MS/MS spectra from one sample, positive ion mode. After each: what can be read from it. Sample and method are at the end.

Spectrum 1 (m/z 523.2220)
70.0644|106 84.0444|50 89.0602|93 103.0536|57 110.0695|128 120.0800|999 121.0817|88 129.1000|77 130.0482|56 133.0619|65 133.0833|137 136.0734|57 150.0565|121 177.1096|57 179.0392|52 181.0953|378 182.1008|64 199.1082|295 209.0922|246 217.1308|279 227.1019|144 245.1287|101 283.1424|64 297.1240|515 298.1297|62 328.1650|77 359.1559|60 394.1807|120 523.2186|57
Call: C24H35N4O7S+; most likely C24H34N4O7S as [M+H]+. No structure assigned. Retention time: 3.2 min.
Structure candidates for C24H34N4O7S [M+H]+, most likely first: CSCCC(NC(=O)C(Cc1ccccc1)NC(=O)C1CCCN1C(=O)C(N)CCC(=O)O)C(=O)O (in silico) 0.23 | none of these 0.77
Peaks: 70.0644 C4H8N+ | 84.0444 C4H6NO+ | 103.0536 C8H7+ | 110.0695 C5H8N3+ | 120.0800 C8H10N+ | 129.1000 C6H13N2O+ | 130.0482 C5H8NO3+ | 150.0565 C5H12NO2S+ | 181.0953 C9H13N2O2+ | 199.1082 C12H13N3+• | 209.0922 C7H17N2O3S+ | 217.1308 C13H17N2O+ | 227.1019 C10H15N2O4+ | 394.1807 C20H28NO7+ | 523.2186 C24H35N4O7S+ precursor

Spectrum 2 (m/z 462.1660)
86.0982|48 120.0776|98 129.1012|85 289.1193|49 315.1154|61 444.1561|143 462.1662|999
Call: Level 4: C23H21FN7O3+. Retention time: 3.8 min.
Peaks: 129.1012 C6H13N2O+ | 444.1561 C23H19FN7O2+ loss of H2O | 462.1662 C23H21FN7O3+ precursor

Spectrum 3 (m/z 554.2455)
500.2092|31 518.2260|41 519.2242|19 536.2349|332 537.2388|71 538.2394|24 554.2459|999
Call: Ion C28H31F3N7O2+; neutral C28H30F3N7O2, RDBE 16; structure open. Retention time: 4.0 min.
Peaks: 518.2260 C28H27F3N7+ loss of 2 H2O | 519.2242 C28H29F2N6O2+ loss of H2FN | 536.2349 C28H29F3N7O+ loss of H2O | 554.2459 C28H31F3N7O2+ precursor

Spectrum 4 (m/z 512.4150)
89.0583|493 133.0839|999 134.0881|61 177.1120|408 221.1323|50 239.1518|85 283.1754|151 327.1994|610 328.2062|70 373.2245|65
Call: Ion formula C26H58NO8+; adduct and structure open. Retention time: 7.3 min.
Peaks: 89.0583 C4H9O2+ | 133.0839 C6H13O3+ | 177.1120 C11H15NO+• | 327.1994 C14H31O8+

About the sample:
Organism or sample type: Mus musculus
Instrument: impact
Method: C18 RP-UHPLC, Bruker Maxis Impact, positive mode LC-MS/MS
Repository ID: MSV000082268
